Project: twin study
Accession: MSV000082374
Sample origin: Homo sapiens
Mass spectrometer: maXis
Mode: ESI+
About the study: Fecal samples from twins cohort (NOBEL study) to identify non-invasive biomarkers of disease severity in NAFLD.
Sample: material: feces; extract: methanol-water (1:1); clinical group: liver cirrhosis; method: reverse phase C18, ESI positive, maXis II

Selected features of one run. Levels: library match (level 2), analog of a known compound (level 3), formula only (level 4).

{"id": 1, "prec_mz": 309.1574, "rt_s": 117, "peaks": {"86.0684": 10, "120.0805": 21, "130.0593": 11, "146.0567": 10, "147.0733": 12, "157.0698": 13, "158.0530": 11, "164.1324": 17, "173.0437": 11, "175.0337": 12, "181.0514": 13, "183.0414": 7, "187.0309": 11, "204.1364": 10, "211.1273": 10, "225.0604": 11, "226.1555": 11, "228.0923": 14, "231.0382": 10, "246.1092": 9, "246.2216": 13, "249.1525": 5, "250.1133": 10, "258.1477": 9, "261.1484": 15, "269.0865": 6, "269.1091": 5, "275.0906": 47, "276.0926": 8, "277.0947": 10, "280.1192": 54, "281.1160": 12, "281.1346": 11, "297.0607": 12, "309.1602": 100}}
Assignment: No annotation.

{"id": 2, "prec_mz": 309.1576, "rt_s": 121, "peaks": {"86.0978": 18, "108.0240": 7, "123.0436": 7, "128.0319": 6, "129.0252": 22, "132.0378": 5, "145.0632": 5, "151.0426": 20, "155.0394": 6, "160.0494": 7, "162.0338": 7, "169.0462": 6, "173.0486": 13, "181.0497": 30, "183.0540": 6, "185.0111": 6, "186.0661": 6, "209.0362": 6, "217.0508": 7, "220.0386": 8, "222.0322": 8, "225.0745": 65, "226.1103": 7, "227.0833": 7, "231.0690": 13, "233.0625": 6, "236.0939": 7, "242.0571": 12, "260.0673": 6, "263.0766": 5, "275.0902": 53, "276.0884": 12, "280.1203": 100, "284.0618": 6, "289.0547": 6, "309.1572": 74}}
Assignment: Not annotated.

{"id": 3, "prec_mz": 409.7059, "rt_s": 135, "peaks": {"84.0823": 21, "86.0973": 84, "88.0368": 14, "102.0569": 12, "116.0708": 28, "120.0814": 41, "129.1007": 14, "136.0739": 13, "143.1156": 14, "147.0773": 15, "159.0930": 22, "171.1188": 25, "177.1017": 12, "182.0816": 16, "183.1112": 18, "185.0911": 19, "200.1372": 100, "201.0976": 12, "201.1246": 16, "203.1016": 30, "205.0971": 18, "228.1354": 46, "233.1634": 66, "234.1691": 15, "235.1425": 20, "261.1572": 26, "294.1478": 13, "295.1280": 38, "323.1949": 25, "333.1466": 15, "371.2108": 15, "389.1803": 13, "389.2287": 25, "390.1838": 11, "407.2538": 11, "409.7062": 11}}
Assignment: No annotation.

{"id": 4, "prec_mz": 346.1962, "charge": "1+", "rt_s": 136, "peaks": {"84.0443": 4, "84.0802": [7, "C5H10N+"], "86.0961": [27, "C5H12N+"], "88.0395": 3, "110.0710": 4, "120.0778": 4, "127.0866": [4, "C6H11N2O+"], "129.1026": [4, "C6H13N2O+"], "132.1002": 11, "142.0853": [5, "C7H12NO2+"], "143.1175": 4, "156.0792": 4, "173.1254": 3, "183.1097": 3, "185.1646": 3, "186.1253": 9, "187.1069": [100, "C8H15N2O3+"], "187.1422": 11, "188.0736": 4, "188.1109": 11, "200.1385": [5, "C9H18N3O2+"], "201.1230": [21, "C9H17N2O3+"], "205.0959": 6, "214.1191": 7, "215.1028": [35, "C9H15N2O4+"], "216.1071": 4, "228.1321": 4, "229.1181": [18, "C10H17N2O4+"], "231.1721": 5, "232.1255": 3, "235.1129": 3, "246.1438": [10, "C10H20N3O4+"], "247.1306": [15, "C13H17N3O2+•"], "276.1368": 3, "302.1647": 5, "346.1930": [4, "precursor"]}}
Assignment: C15H28N3O6+; most likely C15H27N3O6 as [M+H]+. No structure assigned. Confidence 0.94.

{"id": 5, "prec_mz": 336.1905, "charge": "1+", "rt_s": 144, "peaks": {"84.0417": 7, "84.0792": 12, "86.0965": [17, "C5H12N+"], "97.0290": [6, "C5H5O2+"], "103.0564": 11, "110.0686": 17, "120.0768": [48, "C3H10N3O2+"], "121.0792": 6, "129.1022": [21, "C6H13N2O+"], "132.0821": 13, "132.1015": [6, "C6H14NO2+"], "143.1171": [100, "C7H15N2O+"], "144.0781": 7, "144.1227": 9, "159.0921": [16, "C10H11N2+"], "164.0669": [6, "C4H10N3O4+"], "166.0849": [18, "C9H12NO2+"], "167.0917": 6, "171.1125": [38, "C8H15N2O2+"], "175.0955": [6, "C8H15O4+"], "175.1198": 6, "184.1171": 6, "197.1313": [6, "C15H17+"], "227.0938": 8, "228.1340": [6, "C10H18N3O3+"], "229.1007": 6, "237.1248": 6, "240.0504": 6, "246.1495": 6, "265.1203": 7, "265.1566": [12, "C17H19N3+•"], "273.1324": 6, "305.2154": 7, "319.0979": 7, "324.1882": 7, "334.1528": 6}}
Assignment: C17H26N3O4+; most likely C17H25N3O4 as [M+H]+. No structure assigned. Confidence 0.91.
Candidates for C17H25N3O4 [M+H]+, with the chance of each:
0.38 Gly-Leu-Phe, CC(C)CC(NC(=O)CN)C(=O)NC(Cc1ccccc1)C(=O)O
0.10 Leu-Gly-Phe, CC(C)CC(N)C(=O)NCC(=O)NC(Cc1ccccc1)C(=O)O
0.07 Val-Ala-Phe, CC(NC(=O)C(N)C(C)C)C(=O)NC(Cc1ccccc1)C(=O)O
0.05 Gly-Ile-Phe, CCC(C)C(NC(=O)CN)C(=O)NC(Cc1ccccc1)C(=O)O
0.40 not listed

{"id": 6, "prec_mz": 342.2382, "charge": "1+", "rt_s": 145, "peaks": {"84.0806": [13, "C5H10N+"], "86.0960": [100, "C5H12N+"], "87.0987": 6, "101.0729": 6, "110.0679": 11, "116.0708": [62, "C5H10NO2+"], "117.0715": 14, "120.0801": [21, "C8H10N+"], "122.0858": 6, "123.0430": [6, "C7H7O2+"], "130.0733": 7, "142.0855": [5, "C7H12NO2+"], "148.0616": 6, "149.1137": 5, "159.0759": [8, "C6H11N2O3+"], "164.0576": 6, "183.0921": [7, "C12H11N2+"], "187.1393": 9, "192.0551": 5, "196.0935": 6, "199.1500": 12, "199.1796": [44, "C11H23N2O+"], "200.1824": 7, "211.0698": 7, "227.1741": [34, "C12H23N2O2+"], "229.1160": 5, "229.1513": 9, "239.0701": 5, "252.0127": 5, "253.1181": 6, "255.1660": 8, "292.2040": 5, "294.0269": 6, "320.1345": 7, "333.6820": 6, "340.1891": 12}}
Assignment: The ion is C17H32N3O4+. Confidence 0.92.
Candidates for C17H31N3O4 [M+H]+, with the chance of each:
0.19 Leu-Ile-Pro, CCC(C)C(NC(=O)C(N)CC(C)C)C(=O)N1CCCC1C(=O)O
0.18 Ile-Ile-Pro, CCC(C)C(N)C(=O)NC(C(=O)N1CCCC1C(=O)O)C(C)CC
0.17 Ile-Leu-Pro, CCC(C)C(N)C(=O)NC(CC(C)C)C(=O)N1CCCC1C(=O)O
0.14 Leu-Leu-Pro, CC(C)CC(N)C(=O)NC(CC(C)C)C(=O)N1CCCC1C(=O)O
0.32 not listed

{"id": 7, "prec_mz": 307.1077, "charge": "1+", "rt_s": 156, "peaks": {"86.0950": 1, "115.0544": [2, "C9H7+"], "136.0740": 1, "138.0940": 1, "140.0491": [2, "C10H6N+"], "142.0643": [2, "C10H8N+"], "146.0586": 1, "164.0698": [4, "C9H10NO2+"], "167.0603": [2, "C11H7N2+"], "182.0816": 1, "188.0671": 1, "206.0832": 1, "231.0916": 1, "232.0982": 1, "233.1078": [2, "C16H13N2+ loss of C2H2O3"], "261.1022": [32, "C17H13N2O+ loss of CH2O2"], "262.1039": 6, "263.1081": 1, "307.1081": [100, "precursor"]}}
Assignment: C18H15N2O3+; most likely C18H14N2O3 as [M+H]+. No structure assigned. Confidence 0.75.
Candidates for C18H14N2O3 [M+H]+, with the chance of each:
0.06 O=c1c2c(cc3n1Cc1cc4ccccc4nc1-3)CC(O)OC2
0.04 CC(C(=O)O)c1c2ccccc2n2c1[nH]c(=O)c1ccccc12 (in silico)
0.90 not listed

{"id": 8, "prec_mz": 311.1386, "charge": "1+", "rt_s": 157, "peaks": {"107.0486": [42, "C7H7O+"], "108.0527": 3, "118.0654": [3, "C8H8N+"], "144.0813": [3, "C10H10N+"], "146.0591": [11, "C9H8NO+"], "188.0701": [100, "C11H10NO2+"], "189.0745": 13, "205.0968": [3, "C11H13N2O2+"], "294.1120": [36, "C18H16NO3+ loss of NH3"], "295.1164": 7}}
Assignment: Level 3: C18H18N2O3 | [M+H]+ | O=C(O)C(Cc1c[nH]c2ccccc12)NCc1ccccc1O or isomer

{"id": 9, "prec_mz": 462.1809, "charge": "1+", "rt_s": 164, "peaks": {"79.0543": 4, "81.0672": 5, "86.0959": [4, "C5H12N+"], "93.0430": 5, "103.0535": [21, "C8H7+"], "111.0546": [13, "C5H7N2O+"], "116.1059": [10, "C6H14NO+"], "120.0555": [15, "C6H6N3+"], "120.0797": [6, "C8H10N+"], "121.0380": 4, "121.0869": 4, "124.0757": [6, "C7H10NO+"], "128.0609": 6, "131.0593": [24, "C8H7N2+"], "132.0635": 4, "136.0524": 4, "139.0488": 15, "148.0197": 5, "149.0058": 4, "150.0629": 10, "166.0282": 4, "167.0158": [38, "C8H7O2S+"], "183.0916": [7, "C12H11N2+"], "196.1244": 4, "210.0179": 4, "238.0976": 9, "240.1118": 6, "256.1072": 6, "286.0629": [11, "C14H12N3O2S+"], "304.0745": [26, "C14H14N3O3S+"], "305.0813": 5, "321.1006": [100, "C14H17N4O3S+"], "322.0995": [22, "C18H16N3OS+"], "347.0797": [40, "C15H15N4O4S+"], "348.0819": 7, "421.2934": 4}}
Assignment: C21H28N5O5S+; most likely C21H27N5O5S as [M+H]+. No structure assigned. Class: Benzene and substituted derivatives. Confidence 0.96.
Candidates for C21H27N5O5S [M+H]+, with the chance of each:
0.48 4-trans-Hydroxyglipizide, Cc1cnc(C(=O)NCCc2ccc(S(=O)(=O)NC(=O)NC3CCC(O)CC3)cc2)cn1
0.16 3-cis-Hydroxyglipizide, Cc1cnc(C(=O)NCCc2ccc(S(=O)(=O)NC(=O)NC3CCCC(O)C3)cc2)cn1
0.36 not listed

{"id": 10, "prec_mz": 417.1809, "charge": "1+", "rt_s": 165, "peaks": {"107.0489": [29, "C7H7O+"], "130.0646": [9, "C9H8N+"], "144.0801": 2, "146.0590": [5, "C9H8NO+"], "188.0703": [25, "C11H10NO2+"], "189.0740": 3, "205.0954": [6, "C11H13N2O2+"], "234.0915": [4, "C16H12NO+"], "236.1076": 2, "294.1124": [100, "C18H16NO3+"], "295.1165": 17, "296.1164": 2, "311.1388": [27, "C18H19N2O3+"], "312.1440": 4, "400.1546": [21, "C25H22NO4+ loss of NH3"], "401.1581": 6, "417.1796": [3, "precursor"]}}
Assignment: C25H25N2O4+; most likely C25H24N2O4 as [M+H]+. No structure assigned. Confidence 0.94.

{"id": 11, "prec_mz": 514.2339, "charge": "1+", "rt_s": 171, "peaks": {"84.0792": 8, "107.0500": 83, "115.0536": [11, "C9H7+"], "116.0720": 12, "130.0643": [91, "C9H8N+"], "131.0473": [10, "C7H5N3+•"], "132.0823": 21, "144.0784": 21, "147.0438": [22, "C9H7O2+"], "159.0891": 14, "166.1022": 9, "170.0634": 12, "193.0795": 13, "204.0834": 11, "222.0883": [68, "C12H14O4+•"], "229.1572": [12, "C16H21O+"], "236.1069": [100, "C16H14NO+"], "237.1107": 28, "238.1248": 12, "248.1073": [19, "C17H14NO+"], "257.1336": 10, "262.1112": 9, "265.1372": 11, "285.1219": [44, "C16H17N2O3+"], "328.1308": [21, "C22H18NO2+"], "342.1467": [13, "C23H20NO2+"], "344.1290": [8, "C22H18NO3+"], "371.1728": [13, "C24H23N2O2+"], "391.1621": [59, "C23H23N2O4+"], "392.1702": [11, "C23H24N2O4+•"], "408.1857": 10, "497.2062": [66, "C30H29N2O5+ loss of NH3"], "498.2018": [12, "C29H28N3O5+ loss of CH4"], "508.1930": 12, "511.7731": 9, "514.2330": [10, "precursor"]}}
Assignment: The ion is C30H32N3O5+. Class: Carboxylic acids and derivatives. Confidence 0.94.

{"id": 12, "prec_mz": 276.1592, "charge": "1+", "rt_s": 177, "peaks": {"84.0787": 1, "86.0962": [7, "C5H12N+"], "112.0742": 4, "117.0685": 2, "120.0816": 2, "123.0428": [41, "C7H7O2+"], "124.0462": 3, "124.1080": 1, "125.0822": 1, "138.0913": [31, "C8H12NO+"], "139.0938": 1, "149.0595": 2, "152.1083": 1, "153.1145": 1, "154.1220": [3, "C9H16NO+"], "276.1595": [100, "precursor"]}}
Assignment: C16H22NO3+; most likely C16H21NO3 as [M+H]+. No structure assigned. Confidence 0.93.
Candidates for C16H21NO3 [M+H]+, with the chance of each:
0.18 O=C(C=CCCc1ccc(O)c(O)c1)N1CCCCC1 (in silico)
0.82 not listed

{"id": 13, "prec_mz": 231.1588, "charge": "1+", "rt_s": 190, "peaks": {"83.0865": 8, "95.0861": 3, "97.0610": 3, "97.0973": 2, "109.0988": 3, "111.0815": 5, "115.0739": 2, "121.0981": 5, "123.1169": 3, "125.0943": 2, "125.1322": [5, "C9H17+"], "149.1321": [26, "C11H17+ loss of CH6O4"], "150.1353": 7, "167.1423": [100, "C11H19O+ loss of CH2O2 + H2O"], "168.1471": 8, "169.1583": 2, "185.1520": [77, "C11H21O2+ loss of CH2O2"], "186.1594": 8, "213.1524": 2, "214.1107": 2, "231.1605": [6, "precursor"]}}
Assignment: C12H23O4+; most likely C12H22O4 as [M+H]+. No structure assigned. Confidence 0.99.

{"id": 14, "prec_mz": 941.4754, "charge": "1+", "rt_s": 191, "peaks": {"121.0990": 4, "147.1164": [6, "C11H15+"], "149.1318": [8, "C11H17+"], "159.1173": [7, "C12H15+"], "185.1333": 6, "187.1471": [7, "C14H19+"], "189.1618": 6, "193.1186": 3, "201.1629": [5, "C15H21+"], "211.1496": 3, "213.1631": [10, "C16H21+"], "215.1766": 11, "227.1380": 4, "227.1844": 4, "228.1469": 4, "241.1586": [5, "C17H21O+"], "245.1526": [9, "C16H21O2+"], "261.1825": 4, "273.1830": 4, "309.2596": [38, "C20H37S+"], "310.2607": 8, "319.2451": [5, "C21H35S+"], "337.2510": [32, "C24H33O+"], "338.2592": 9, "355.2639": 91, "356.2666": 24, "371.2680": 4, "373.2728": [100, "C24H37O3+"], "374.2753": 24, "375.2758": 5, "391.2840": [59, "C24H39O4+"], "392.2869": 14, "447.2420": 4, "453.2286": 5, "471.2391": 14, "472.2422": 4}}
Assignment: The ion is C48H77O14S2+. Confidence 0.93.
Candidates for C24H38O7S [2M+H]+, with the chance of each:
0.18 CC(CCC(=O)O)C1CCC2C3CCC4CC(OS(=O)(=O)O)CCC4(C)C3CC(=O)C12C (in silico)
0.82 not listed

{"id": 15, "prec_mz": 813.5499, "charge": "1+", "rt_s": 195, "peaks": {"143.0848": [4, "C11H11+"], "145.1004": 4, "155.0840": 4, "157.1006": [6, "C12H13+"], "159.1165": 4, "169.1007": [4, "C13H13+"], "171.1167": 3, "183.1151": 6, "185.1323": [4, "C14H17+"], "195.1159": 3, "197.1311": [6, "C15H17+"], "199.1477": 4, "209.1308": [7, "C16H17+"], "211.1498": 4, "225.1611": 6, "227.1418": [7, "C16H19O+"], "235.1482": [6, "C18H19+"], "243.1403": 5, "245.1530": [16, "C16H21O2+"], "253.1583": [7, "C18H21O+"], "271.1689": [18, "C18H23O2+"], "285.1833": [5, "C19H25O2+"], "297.1849": [7, "C20H25O2+"], "307.2413": 3, "311.2004": 3, "317.2244": [12, "C24H29+"], "335.2360": [38, "C24H31O+"], "336.2408": 8, "353.2470": [100, "C24H33O2+"], "354.2501": 29, "355.2563": 3, "371.2575": [45, "C24H35O3+"], "372.2588": 11, "389.2687": [67, "C24H37O4+"], "390.2711": 18, "407.2789": [6, "C24H39O5+"]}}
Assignment: The ion is C48H77O10+. Confidence 1.00.

{"id": 16, "prec_mz": 572.3580, "charge": "1+", "rt_s": 199, "peaks": {"93.0700": 3, "107.0847": [3, "C8H11+"], "109.1022": 3, "119.0508": 3, "123.0424": 3, "128.0636": 2, "136.0757": [14, "C8H10NO+"], "143.0873": 3, "145.1045": 2, "157.1020": 7, "159.1142": 3, "165.0535": [9, "C9H9O3+"], "169.1031": 3, "182.0813": [29, "C9H12NO3+"], "183.0815": 6, "187.1458": 2, "196.1195": 3, "209.1323": [8, "C16H17+"], "212.1511": 2, "213.1595": 6, "223.1490": 2, "227.1404": 5, "237.1642": [3, "C18H21+"], "281.1963": 2, "295.2061": [4, "C21H27O+"], "295.2419": [3, "C22H31+"], "319.2424": [5, "C24H31+"], "320.2504": 3, "337.2521": [34, "C24H33O+"], "338.2558": 9, "518.3267": [100, "C33H44NO4+ loss of 3 H2O"], "519.3297": 24, "520.3351": 5, "536.3379": [21, "C33H46NO5+ loss of 2 H2O"], "537.3424": 7, "554.3531": 4}}
Assignment: Formula C33H49NO7, ion [M+H]+. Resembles Tyr-CA (CC(CCC(=O)NC(Cc1ccc(O)cc1)C(=O)O)C1CCC2C3C(O)CC4CC(O)CCC4(C)C3CC(O)C12C) but not peak for peak; possibly an isomer.

{"id": 17, "prec_mz": 403.3207, "charge": "1+", "rt_s": 204, "peaks": {"95.0873": 9, "105.0675": 10, "115.0659": 7, "119.0849": [7, "C9H11+"], "121.1011": [8, "C9H13+"], "128.0630": 10, "129.0706": 8, "129.0915": [10, "C7H13O2+"], "131.0832": 9, "133.1019": 9, "135.1170": [15, "C10H15+"], "145.1003": [11, "C11H13+"], "147.1146": 12, "157.0993": 15, "158.1085": 7, "159.1152": 17, "160.1245": 7, "161.1331": 6, "168.0933": 6, "171.1170": [7, "C13H15+"], "172.1220": 7, "175.1492": 7, "185.1402": 6, "199.1437": 9, "201.1600": 8, "203.1816": 6, "213.1654": 8, "215.1790": [6, "C16H23+"], "227.1778": [10, "C17H23+"], "239.1720": 12, "240.1885": 9, "253.1921": 9, "349.3083": [8, "C23H41O2+ loss of C3H2O"], "367.3035": 9, "385.3092": [100, "C26H41O2+ loss of H2O"], "386.3139": 19}}
Assignment: The ion is C26H43O3+. Confidence 0.99.

{"id": 18, "prec_mz": 517.3185, "charge": "1+", "rt_s": 220, "peaks": {"79.0412": 7, "97.0644": [6, "C6H9O+"], "105.0717": 7, "107.0848": [7, "C8H11+"], "109.0957": 5, "135.1162": [10, "C10H15+"], "137.1359": 6, "145.0991": 13, "168.0981": 8, "171.1208": 10, "178.0780": 6, "185.1238": 5, "199.1459": 6, "213.1648": 6, "214.1664": 12, "226.1715": 7, "227.1786": [9, "C17H23+"], "241.0980": 6, "276.1596": 5, "316.1716": 6, "339.2112": 7, "340.1659": 6, "383.3297": 15, "384.3366": 7, "401.3299": 18, "413.2560": [6, "C19H41O7S+"], "431.2144": 6, "449.2346": 6, "463.2877": [100, "C27H43O4S+ loss of 3 H2O"], "464.2493": 9, "464.2935": 23, "465.2905": 11, "467.2868": 6, "481.2809": 9, "482.2887": 9, "483.2990": 7}}
Assignment: The ion is C27H49O7S+. Confidence 0.95.
